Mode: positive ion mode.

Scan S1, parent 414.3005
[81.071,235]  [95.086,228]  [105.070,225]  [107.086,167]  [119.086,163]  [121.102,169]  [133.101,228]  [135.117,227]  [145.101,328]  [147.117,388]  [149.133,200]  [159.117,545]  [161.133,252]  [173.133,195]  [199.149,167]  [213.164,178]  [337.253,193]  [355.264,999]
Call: Ion formula C26H40NO3+; adduct and structure open. (p = 1.00). Elutes at 824 s.
Fragment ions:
- 355.264 C24H35O2+ loss of C2H5NO
- 337.253 C24H33O+ loss of C2H7NO2
- 213.164 C16H21+
- 199.149 C15H19+
- 173.133 C13H17+
- 161.133 C12H17+
- 159.117 C12H15+
- 149.133 C11H17+
- 147.117 C11H15+
- 145.101 C11H13+
- 135.117 C10H15+
- 133.101 C10H13+
- 121.102 C9H13+
- 119.086 C9H11+
- 107.086 C8H11+
- 105.070 C8H9+
- 95.086 C7H11+
- 81.071 C6H9+

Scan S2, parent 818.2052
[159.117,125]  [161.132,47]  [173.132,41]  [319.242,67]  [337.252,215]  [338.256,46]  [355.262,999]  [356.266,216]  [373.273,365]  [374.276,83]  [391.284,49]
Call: Unassigned. Elutes at 825 s.

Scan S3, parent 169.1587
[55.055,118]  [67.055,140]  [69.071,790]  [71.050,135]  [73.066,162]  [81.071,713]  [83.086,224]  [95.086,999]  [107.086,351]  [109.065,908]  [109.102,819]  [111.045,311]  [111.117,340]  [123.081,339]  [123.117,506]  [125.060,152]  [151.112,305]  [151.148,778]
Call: Ion formula C11H21O+; adduct and structure open. (p = 1.00). Elutes at 827 s.
Fragment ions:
- 151.148 C11H19+ loss of H2O
- 123.117 C9H15+ loss of C2H6O
- 111.117 C8H15+ loss of C3H6O
- 109.102 C8H13+ loss of C3H8O
- 107.086 C8H11+ loss of C3H10O
- 95.086 C7H11+ loss of C4H10O
- 83.086 C6H11+ loss of C5H10O
- 81.071 C6H9+ loss of C5H12O
- 73.066 C4H9O+ loss of C7H12
- 71.050 C4H7O+ loss of C7H14
- 69.071 C5H9+
- 67.055 C5H7+
- 55.055 C4H7+

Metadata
Source: Mus musculus
Acquired on: Q-Exactive
Study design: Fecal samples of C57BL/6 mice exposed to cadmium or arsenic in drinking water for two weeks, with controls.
Method: nanoLC Q-Exactive positive DDA
Time: 2 weeks exposure
Material: feces
Strain: C57BL/6
Medium: drinking water
Dataset: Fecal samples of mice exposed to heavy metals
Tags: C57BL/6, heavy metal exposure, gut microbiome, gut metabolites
